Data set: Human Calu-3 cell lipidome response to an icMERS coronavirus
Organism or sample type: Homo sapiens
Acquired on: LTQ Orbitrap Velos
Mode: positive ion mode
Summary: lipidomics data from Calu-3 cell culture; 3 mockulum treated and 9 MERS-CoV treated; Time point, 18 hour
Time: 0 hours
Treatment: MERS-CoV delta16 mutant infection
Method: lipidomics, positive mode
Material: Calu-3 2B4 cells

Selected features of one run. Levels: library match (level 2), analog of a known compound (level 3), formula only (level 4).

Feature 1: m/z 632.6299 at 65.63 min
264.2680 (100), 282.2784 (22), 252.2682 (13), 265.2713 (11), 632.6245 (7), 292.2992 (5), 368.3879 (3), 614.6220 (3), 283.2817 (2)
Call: Level 3: Cer 18:1;O2/24:0 | C42H83NO3 | [M+H-H2O]+.
Fragment ions: 252.2682 C17H34N+; 264.2680 C18H34N+; 282.2784 C18H36NO+; 292.2992 C20H38N+; 632.6245 precursor

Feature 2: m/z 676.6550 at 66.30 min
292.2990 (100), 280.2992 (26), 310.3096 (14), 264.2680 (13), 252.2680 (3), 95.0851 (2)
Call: Ion C44H86NO3+, likely [M+H]+ of C44H85NO3; structure open. Confidence 0.99.
Fragment ions: 264.2680 C18H34N+; 280.2992 C19H38N+; 292.2990 C20H38N+; 310.3096 C20H40NO+

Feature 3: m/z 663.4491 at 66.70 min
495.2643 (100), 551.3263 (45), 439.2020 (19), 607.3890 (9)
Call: [M+H]+ of Tris(2,4-di-tert-butylphenyl)phosphate (C42H63O4P); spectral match. CC(C)(C)c1ccc(OP(=O)(Oc2ccc(C(C)(C)C)cc2C(C)(C)C)Oc2ccc(C(C)(C)C)cc2C(C)(C)C)c(C(C)(C)C)c1.
Fragment ions: 439.2020 C26H32O4P+; 495.2643 C30H40O4P+; 551.3263 C34H48O4P+; 607.3890 C38H56O4P+

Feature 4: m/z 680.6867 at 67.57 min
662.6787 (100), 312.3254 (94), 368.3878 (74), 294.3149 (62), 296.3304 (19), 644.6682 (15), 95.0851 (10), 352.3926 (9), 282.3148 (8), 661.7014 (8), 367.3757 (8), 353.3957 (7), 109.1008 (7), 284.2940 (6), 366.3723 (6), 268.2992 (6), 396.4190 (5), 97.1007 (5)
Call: C44H89NO3, seen as [M+H]+: Cer 44:0;O2.
Fragment ions: 109.1008 C8H13+; 268.2992 C18H38N+; 282.3148 C19H40N+; 284.2940 C18H38NO+; 294.3149 C20H40N+; 312.3254 C20H42NO+; 368.3878 C24H50NO+; 644.6682 C44H86NO+; 662.6787 C44H88NO2+

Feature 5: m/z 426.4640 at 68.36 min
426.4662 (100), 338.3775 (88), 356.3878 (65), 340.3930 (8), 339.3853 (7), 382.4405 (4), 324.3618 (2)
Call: The ion is C28H60NO+. Likely class: Organonitrogen compounds. Confidence 0.98.
Fragment ions: 338.3775 C23H48N+; 340.3930 C23H50N+; 356.3878 C23H50NO+; 382.4405 C26H56N+; 426.4662 precursor

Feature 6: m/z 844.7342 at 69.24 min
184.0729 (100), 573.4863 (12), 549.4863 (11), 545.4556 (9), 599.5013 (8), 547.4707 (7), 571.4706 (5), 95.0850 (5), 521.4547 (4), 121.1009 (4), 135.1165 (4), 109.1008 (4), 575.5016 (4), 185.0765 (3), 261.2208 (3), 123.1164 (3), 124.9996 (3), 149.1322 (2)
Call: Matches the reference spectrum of TG 50:4: C53H94O6, ion [M+NH4]+.
Fragment ions: 95.0850 C7H11+; 109.1008 C8H13+; 121.1009 C9H13+; 123.1164 C9H15+; 135.1165 C10H15+; 149.1322 C11H17+; 184.0729 C9H12O4+•; 261.2208 C18H29O+; 521.4547 C33H61O4+; 545.4556 C35H61O4+; 547.4707 C35H63O4+; 549.4863 C35H65O4+; 571.4706 C37H63O4+; 573.4863 C37H65O4+; 575.5016 C37H67O4+; 599.5013 C39H67O4+

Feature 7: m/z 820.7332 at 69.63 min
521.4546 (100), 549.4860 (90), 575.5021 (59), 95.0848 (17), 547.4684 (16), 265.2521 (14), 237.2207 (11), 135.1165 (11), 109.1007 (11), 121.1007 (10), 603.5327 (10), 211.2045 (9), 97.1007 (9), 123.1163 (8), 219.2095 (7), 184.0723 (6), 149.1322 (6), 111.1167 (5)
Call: triacylglycerol; TG 48:2; C51H94O6; [M+NH4]+. Sum composition; the individual chains are not resolved.
Fragment ions: 95.0848 C7H11+; 97.1007 C7H13+; 109.1007 C8H13+; 111.1167 C8H15+; 121.1007 C9H13+; 123.1163 C9H15+; 135.1165 C10H15+; 149.1322 C11H17+; 211.2045 C14H27O+; 219.2095 C16H27+; 237.2207 C16H29O+; 265.2521 C18H33O+; 521.4546 C33H61O4+; 547.4684 C35H63O4+; 549.4860 C35H65O4+; 575.5021 C37H67O4+; 603.5327 C39H71O4+

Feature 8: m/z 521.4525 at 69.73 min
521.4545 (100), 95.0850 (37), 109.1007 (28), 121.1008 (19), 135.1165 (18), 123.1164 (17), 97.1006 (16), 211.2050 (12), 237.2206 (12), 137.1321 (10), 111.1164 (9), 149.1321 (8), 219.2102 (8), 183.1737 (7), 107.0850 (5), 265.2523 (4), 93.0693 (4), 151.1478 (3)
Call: The ion is C33H61O4+. Likely class: Glycerolipids. Confidence 1.00.
Fragment ions: 93.0693 C7H9+; 95.0850 C7H11+; 97.1006 C7H13+; 107.0850 C8H11+; 109.1007 C8H13+; 111.1164 C8H15+; 121.1008 C9H13+; 123.1164 C9H15+; 135.1165 C10H15+; 137.1321 C10H17+; 149.1321 C11H17+; 151.1478 C11H19+; 183.1737 C12H23O+; 211.2050 C14H27O+; 219.2102 C16H27+; 237.2206 C16H29O+; 265.2523 C18H33O+; 521.4545 precursor

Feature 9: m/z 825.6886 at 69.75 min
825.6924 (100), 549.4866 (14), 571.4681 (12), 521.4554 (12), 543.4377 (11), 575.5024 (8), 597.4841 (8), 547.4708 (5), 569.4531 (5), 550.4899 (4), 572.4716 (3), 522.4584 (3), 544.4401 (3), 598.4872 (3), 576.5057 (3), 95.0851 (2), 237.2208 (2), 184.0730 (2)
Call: Ion C51H94NaO6+, likely [M+Na]+ of C51H94O6; structure open. Confidence 0.97.
Fragment ions: 95.0851 C7H11+; 184.0730 C9H12O4+•; 237.2208 C16H29O+; 521.4554 C33H61O4+; 547.4708 C35H63O4+; 549.4866 C35H65O4+; 569.4531 C35H62NaO4+; 575.5024 C37H67O4+; 597.4841 C37H66NaO4+; 825.6924 precursor

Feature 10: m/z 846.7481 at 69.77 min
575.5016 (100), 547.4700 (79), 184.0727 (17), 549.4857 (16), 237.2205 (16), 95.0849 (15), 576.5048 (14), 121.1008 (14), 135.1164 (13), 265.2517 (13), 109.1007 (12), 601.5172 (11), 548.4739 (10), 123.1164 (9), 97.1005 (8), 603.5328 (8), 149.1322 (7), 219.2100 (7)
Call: Level 3: TG 50:3 | C53H96O6 | [M+NH4]+.
Fragment ions: 95.0849 C7H11+; 97.1005 C7H13+; 109.1007 C8H13+; 121.1008 C9H13+; 123.1164 C9H15+; 135.1164 C10H15+; 149.1322 C11H17+; 219.2100 C16H27+; 237.2205 C16H29O+; 265.2517 C18H33O+; 547.4700 C35H63O4+; 549.4857 C35H65O4+; 575.5016 C37H67O4+; 601.5172 C39H69O4+; 603.5328 C39H71O4+

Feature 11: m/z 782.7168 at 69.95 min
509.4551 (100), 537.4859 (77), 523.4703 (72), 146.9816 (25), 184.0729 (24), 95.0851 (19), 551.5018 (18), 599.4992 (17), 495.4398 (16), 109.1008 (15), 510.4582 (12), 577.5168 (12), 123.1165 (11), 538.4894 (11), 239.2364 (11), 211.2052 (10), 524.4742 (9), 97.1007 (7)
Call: Lipid: TG 45:0 (C48H92O6, [M+NH4]+).
Fragment ions: 95.0851 C7H11+; 97.1007 C7H13+; 109.1008 C8H13+; 123.1165 C9H15+; 211.2052 C14H27O+; 239.2364 C16H31O+; 495.4398 C31H59O4+; 509.4551 C32H61O4+; 523.4703 C33H63O4+; 537.4859 C34H65O4+; 551.5018 C35H67O4+

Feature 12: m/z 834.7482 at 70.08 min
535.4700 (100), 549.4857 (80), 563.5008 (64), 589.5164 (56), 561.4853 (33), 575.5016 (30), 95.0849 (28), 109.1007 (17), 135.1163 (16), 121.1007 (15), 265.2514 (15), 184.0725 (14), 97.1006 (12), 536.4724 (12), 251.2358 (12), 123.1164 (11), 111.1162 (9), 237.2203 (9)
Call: Level 3: TG 49:2 | C52H96O6 | [M+NH4]+.
Fragment ions: 95.0849 C7H11+; 97.1006 C7H13+; 109.1007 C8H13+; 111.1162 C8H15+; 121.1007 C9H13+; 123.1164 C9H15+; 135.1163 C10H15+; 237.2203 C16H29O+; 251.2358 C17H31O+; 265.2514 C18H33O+; 535.4700 C34H63O4+; 549.4857 C35H65O4+; 561.4853 C36H65O4+; 563.5008 C36H67O4+; 575.5016 C37H67O4+; 589.5164 C38H69O4+

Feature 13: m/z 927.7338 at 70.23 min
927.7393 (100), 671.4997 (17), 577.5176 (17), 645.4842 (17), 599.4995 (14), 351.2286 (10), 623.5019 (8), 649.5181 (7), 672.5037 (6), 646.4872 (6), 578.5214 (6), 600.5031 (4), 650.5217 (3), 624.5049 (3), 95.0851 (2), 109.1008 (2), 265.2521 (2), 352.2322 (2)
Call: Best ion formula, uncertain: C59H100NaO6+.
Fragment ions: 95.0851 C7H11+; 109.1008 C8H13+; 265.2521 C18H33O+; 351.2286 C22H32NaO2+; 577.5176 C37H69O4+; 649.5181 C43H69O4+; 671.4997 C43H68NaO4+; 927.7393 precursor

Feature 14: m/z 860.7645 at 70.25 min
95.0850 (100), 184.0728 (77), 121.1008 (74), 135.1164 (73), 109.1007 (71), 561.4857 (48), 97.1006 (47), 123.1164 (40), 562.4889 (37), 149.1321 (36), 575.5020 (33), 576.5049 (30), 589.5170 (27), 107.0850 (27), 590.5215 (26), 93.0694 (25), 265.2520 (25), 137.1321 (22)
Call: triacylglycerol; TG 51:3; C54H98O6; [M+NH4]+. Sum composition; the individual chains are not resolved.
Fragment ions: 93.0694 C7H9+; 95.0850 C7H11+; 97.1006 C7H13+; 107.0850 C8H11+; 109.1007 C8H13+; 121.1008 C9H13+; 123.1164 C9H15+; 135.1164 C10H15+; 137.1321 C10H17+; 149.1321 C11H17+; 265.2520 C18H33O+; 561.4857 C36H65O4+; 575.5020 C37H67O4+; 589.5170 C38H69O4+

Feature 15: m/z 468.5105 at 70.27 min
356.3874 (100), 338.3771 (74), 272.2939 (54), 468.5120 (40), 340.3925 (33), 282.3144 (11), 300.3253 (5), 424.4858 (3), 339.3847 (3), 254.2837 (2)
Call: Ion C31H66NO+, likely [M]+ of C31H66NO; structure open. Likely class: Organonitrogen compounds. Confidence 0.74.
Fragment ions: 272.2939 C17H38NO+; 282.3144 C19H40N+; 300.3253 C19H42NO+; 338.3771 C23H48N+; 340.3925 C23H50N+; 356.3874 C23H50NO+; 468.5120 precursor

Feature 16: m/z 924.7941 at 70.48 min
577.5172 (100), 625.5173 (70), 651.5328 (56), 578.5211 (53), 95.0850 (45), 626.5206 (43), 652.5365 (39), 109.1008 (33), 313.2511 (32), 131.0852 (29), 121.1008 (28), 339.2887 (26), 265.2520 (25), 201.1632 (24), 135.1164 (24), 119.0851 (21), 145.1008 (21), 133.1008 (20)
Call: triacylglycerol; TG 56:6; C59H102O6; [M+NH4]+. Only the total of carbons and double bonds is known.
Fragment ions: 95.0850 C7H11+; 109.1008 C8H13+; 119.0851 C9H11+; 121.1008 C9H13+; 131.0852 C10H11+; 133.1008 C10H13+; 135.1164 C10H15+; 145.1008 C11H13+; 201.1632 C15H21+; 265.2520 C18H33O+; 313.2511 C22H33O+; 339.2887 C21H39O3+; 577.5172 C37H69O4+; 625.5173 C41H69O4+; 651.5328 C43H71O4+

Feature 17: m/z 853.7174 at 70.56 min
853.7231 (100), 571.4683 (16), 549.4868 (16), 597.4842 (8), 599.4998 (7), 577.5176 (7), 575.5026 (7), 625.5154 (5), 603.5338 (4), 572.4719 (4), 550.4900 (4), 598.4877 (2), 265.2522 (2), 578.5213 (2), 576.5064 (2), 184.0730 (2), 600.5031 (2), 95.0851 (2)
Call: Best ion formula, uncertain: C53H98NaO6+.
Fragment ions: 95.0851 C7H11+; 184.0730 C9H12O4+•; 265.2522 C18H33O+; 549.4868 C35H65O4+; 575.5026 C37H67O4+; 577.5176 C37H69O4+; 597.4842 C37H66NaO4+; 603.5338 C39H71O4+; 625.5154 C39H70NaO4+; 853.7231 precursor

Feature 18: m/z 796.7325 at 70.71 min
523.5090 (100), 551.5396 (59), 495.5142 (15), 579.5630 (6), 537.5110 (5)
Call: Ion C49H98NO6+, likely [M+NH4]+ of C49H94O6; structure open. Likely class: Glycerolipids. Confidence 0.97.
Fragment ions: 495.5142 C33H67O2+; 523.5090 C34H67O3+; 551.5396 C36H71O3+

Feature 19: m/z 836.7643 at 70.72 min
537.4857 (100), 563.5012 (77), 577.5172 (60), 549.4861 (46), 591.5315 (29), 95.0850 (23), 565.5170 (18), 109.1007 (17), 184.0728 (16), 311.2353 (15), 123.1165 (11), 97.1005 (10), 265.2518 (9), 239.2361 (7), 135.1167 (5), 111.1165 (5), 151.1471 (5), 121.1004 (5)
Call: Lipid: TG 49:1 (C52H98O6, [M+NH4]+).
Fragment ions: 95.0850 C7H11+; 97.1005 C7H13+; 109.1007 C8H13+; 111.1165 C8H15+; 121.1004 C9H13+; 123.1165 C9H15+; 135.1167 C10H15+; 151.1471 C11H19+; 239.2361 C16H31O+; 265.2518 C18H33O+; 311.2353 C22H31O+; 537.4857 C34H65O4+; 549.4861 C35H65O4+; 563.5012 C36H67O4+; 565.5170 C36H69O4+; 577.5172 C37H69O4+; 591.5315 C38H71O4+

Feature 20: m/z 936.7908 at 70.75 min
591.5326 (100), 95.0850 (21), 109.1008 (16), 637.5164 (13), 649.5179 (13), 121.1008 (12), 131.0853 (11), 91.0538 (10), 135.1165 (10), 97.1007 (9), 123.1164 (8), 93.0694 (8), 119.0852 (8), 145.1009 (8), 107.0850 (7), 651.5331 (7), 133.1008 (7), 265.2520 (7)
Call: [M+NH4]+ of TG 57:7, C60H102O6 (rule-based lipid annotation). Sum composition; the individual chains are not resolved.
Fragment ions: 91.0538 C7H7+; 93.0694 C7H9+; 95.0850 C7H11+; 97.1007 C7H13+; 107.0850 C8H11+; 109.1008 C8H13+; 119.0852 C9H11+; 121.1008 C9H13+; 123.1164 C9H15+; 131.0853 C10H11+; 133.1008 C10H13+; 135.1165 C10H15+; 145.1009 C11H13+; 265.2520 C18H33O+; 591.5326 C38H71O4+; 637.5164 C42H69O4+; 649.5179 C43H69O4+; 651.5331 C43H71O4+

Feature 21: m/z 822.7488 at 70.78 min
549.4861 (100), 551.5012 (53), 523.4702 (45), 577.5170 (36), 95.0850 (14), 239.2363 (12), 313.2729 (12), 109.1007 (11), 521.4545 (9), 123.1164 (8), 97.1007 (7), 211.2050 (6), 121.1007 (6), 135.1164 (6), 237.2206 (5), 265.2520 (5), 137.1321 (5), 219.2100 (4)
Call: [M+NH4]+ of TG 48:1, C51H96O6 (rule-based lipid annotation).
Fragment ions: 95.0850 C7H11+; 97.1007 C7H13+; 109.1007 C8H13+; 121.1007 C9H13+; 123.1164 C9H15+; 135.1164 C10H15+; 137.1321 C10H17+; 211.2050 C14H27O+; 237.2206 C16H29O+; 239.2363 C16H31O+; 265.2520 C18H33O+; 313.2729 C19H37O3+; 521.4545 C33H61O4+; 523.4702 C33H63O4+; 549.4861 C35H65O4+; 551.5012 C35H67O4+; 577.5170 C37H69O4+

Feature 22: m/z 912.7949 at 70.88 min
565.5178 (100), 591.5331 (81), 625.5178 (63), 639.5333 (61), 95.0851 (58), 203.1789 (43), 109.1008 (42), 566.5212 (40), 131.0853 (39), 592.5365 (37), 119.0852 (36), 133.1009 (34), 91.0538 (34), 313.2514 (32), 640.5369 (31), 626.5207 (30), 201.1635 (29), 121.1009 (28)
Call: Lipid: TG 55:5 (C58H102O6, [M+NH4]+).
Fragment ions: 91.0538 C7H7+; 95.0851 C7H11+; 109.1008 C8H13+; 119.0852 C9H11+; 121.1009 C9H13+; 131.0853 C10H11+; 133.1009 C10H13+; 201.1635 C15H21+; 203.1789 C15H23+; 313.2514 C22H33O+; 565.5178 C36H69O4+; 591.5331 C38H71O4+; 625.5178 C41H69O4+; 639.5333 C42H71O4+

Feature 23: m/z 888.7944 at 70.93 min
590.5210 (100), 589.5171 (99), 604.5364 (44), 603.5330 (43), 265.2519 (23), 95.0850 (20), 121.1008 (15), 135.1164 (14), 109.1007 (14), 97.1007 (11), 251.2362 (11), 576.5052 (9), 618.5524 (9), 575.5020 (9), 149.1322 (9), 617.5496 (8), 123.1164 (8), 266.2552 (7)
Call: Level 3: TG 53:3 | C56H102O6 | [M+NH4]+.
Fragment ions: 95.0850 C7H11+; 97.1007 C7H13+; 109.1007 C8H13+; 121.1008 C9H13+; 123.1164 C9H15+; 135.1164 C10H15+; 149.1322 C11H17+; 251.2362 C17H31O+; 265.2519 C18H33O+; 575.5020 C37H67O4+; 589.5171 C38H69O4+; 603.5330 C39H71O4+; 617.5496 C40H73O4+

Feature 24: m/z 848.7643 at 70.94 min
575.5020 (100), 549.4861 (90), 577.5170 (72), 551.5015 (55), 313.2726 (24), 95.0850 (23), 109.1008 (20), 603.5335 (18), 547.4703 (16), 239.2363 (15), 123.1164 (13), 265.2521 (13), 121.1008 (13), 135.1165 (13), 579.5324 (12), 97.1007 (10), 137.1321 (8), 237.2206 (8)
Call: Level 3: TG 50:2 | C53H98O6 | [M+NH4]+.
Fragment ions: 95.0850 C7H11+; 97.1007 C7H13+; 109.1008 C8H13+; 121.1008 C9H13+; 123.1164 C9H15+; 135.1165 C10H15+; 137.1321 C10H17+; 237.2206 C16H29O+; 239.2363 C16H31O+; 265.2521 C18H33O+; 313.2726 C19H37O3+; 547.4703 C35H63O4+; 549.4861 C35H65O4+; 551.5015 C35H67O4+; 575.5020 C37H67O4+; 577.5170 C37H69O4+; 579.5324 C37H71O4+; 603.5335 C39H71O4+

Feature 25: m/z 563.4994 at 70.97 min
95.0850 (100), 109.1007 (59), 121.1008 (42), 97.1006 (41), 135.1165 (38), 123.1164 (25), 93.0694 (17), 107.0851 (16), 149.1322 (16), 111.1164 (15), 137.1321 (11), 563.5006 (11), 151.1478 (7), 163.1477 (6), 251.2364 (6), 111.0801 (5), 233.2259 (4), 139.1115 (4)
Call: The ion is C36H67O4+. Likely class: Glycerolipids. Confidence 0.99.
Fragment ions: 93.0694 C7H9+; 95.0850 C7H11+; 97.1006 C7H13+; 107.0851 C8H11+; 109.1007 C8H13+; 111.0801 C7H11O+; 111.1164 C8H15+; 121.1008 C9H13+; 123.1164 C9H15+; 135.1165 C10H15+; 137.1321 C10H17+; 149.1322 C11H17+; 151.1478 C11H19+; 163.1477 C12H19+; 233.2259 C17H29+; 251.2364 C17H31O+; 563.5006 precursor

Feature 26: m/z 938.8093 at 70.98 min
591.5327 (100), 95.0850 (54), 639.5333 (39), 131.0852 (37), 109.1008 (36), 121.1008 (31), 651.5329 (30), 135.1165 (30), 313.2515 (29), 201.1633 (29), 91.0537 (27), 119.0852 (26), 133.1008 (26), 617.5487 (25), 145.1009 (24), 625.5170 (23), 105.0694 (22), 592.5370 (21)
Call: Lipid: TG 57:6 (C60H104O6, [M+NH4]+).
Fragment ions: 91.0537 C7H7+; 95.0850 C7H11+; 105.0694 C8H9+; 109.1008 C8H13+; 119.0852 C9H11+; 121.1008 C9H13+; 131.0852 C10H11+; 133.1008 C10H13+; 135.1165 C10H15+; 145.1009 C11H13+; 201.1633 C15H21+; 313.2515 C22H33O+; 591.5327 C38H71O4+; 617.5487 C40H73O4+; 625.5170 C41H69O4+; 639.5333 C42H71O4+; 651.5329 C43H71O4+

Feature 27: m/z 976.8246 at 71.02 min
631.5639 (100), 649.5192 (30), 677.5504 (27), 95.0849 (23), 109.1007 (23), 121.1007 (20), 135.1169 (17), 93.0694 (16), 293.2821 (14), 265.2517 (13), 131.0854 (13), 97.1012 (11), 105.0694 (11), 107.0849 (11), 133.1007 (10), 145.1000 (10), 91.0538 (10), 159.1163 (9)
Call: [M+NH4]+ of TG 60:8, C63H106O6 (rule-based lipid annotation).
Fragment ions: 91.0538 C7H7+; 93.0694 C7H9+; 95.0849 C7H11+; 97.1012 C7H13+; 105.0694 C8H9+; 107.0849 C8H11+; 109.1007 C8H13+; 121.1007 C9H13+; 131.0854 C10H11+; 133.1007 C10H13+; 135.1169 C10H15+; 145.1000 C11H13+; 159.1163 C12H15+; 265.2517 C18H33O+; 293.2821 C20H37O+; 631.5639 C41H75O4+; 649.5192 C43H69O4+; 677.5504 C45H73O4+

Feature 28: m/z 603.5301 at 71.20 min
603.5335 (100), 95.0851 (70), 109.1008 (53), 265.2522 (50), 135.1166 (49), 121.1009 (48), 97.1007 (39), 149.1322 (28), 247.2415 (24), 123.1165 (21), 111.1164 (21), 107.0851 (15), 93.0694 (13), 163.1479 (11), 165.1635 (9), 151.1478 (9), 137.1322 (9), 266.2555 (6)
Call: The ion is C39H71O4+. Likely class: Glycerolipids. Confidence 1.00.
Fragment ions: 93.0694 C7H9+; 95.0851 C7H11+; 97.1007 C7H13+; 107.0851 C8H11+; 109.1008 C8H13+; 111.1164 C8H15+; 121.1009 C9H13+; 123.1165 C9H15+; 135.1166 C10H15+; 137.1322 C10H17+; 149.1322 C11H17+; 151.1478 C11H19+; 163.1479 C12H19+; 165.1635 C12H21+; 247.2415 C18H31+; 265.2522 C18H33O+; 603.5335 precursor

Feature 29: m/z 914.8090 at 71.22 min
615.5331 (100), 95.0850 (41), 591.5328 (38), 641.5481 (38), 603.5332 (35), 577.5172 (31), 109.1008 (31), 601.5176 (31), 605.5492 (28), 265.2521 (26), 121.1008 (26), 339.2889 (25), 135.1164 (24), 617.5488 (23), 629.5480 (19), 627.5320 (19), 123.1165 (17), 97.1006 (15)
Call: Level 3: TG 55:4 | C58H104O6 | [M+NH4]+.
Fragment ions: 95.0850 C7H11+; 97.1006 C7H13+; 109.1008 C8H13+; 121.1008 C9H13+; 123.1165 C9H15+; 135.1164 C10H15+; 265.2521 C18H33O+; 339.2889 C21H39O3+; 577.5172 C37H69O4+; 591.5328 C38H71O4+; 601.5176 C39H69O4+; 603.5332 C39H71O4+; 605.5492 C39H73O4+; 615.5331 C40H71O4+; 617.5488 C40H73O4+; 627.5320 C41H71O4+; 629.5480 C41H73O4+; 641.5481 C42H73O4+
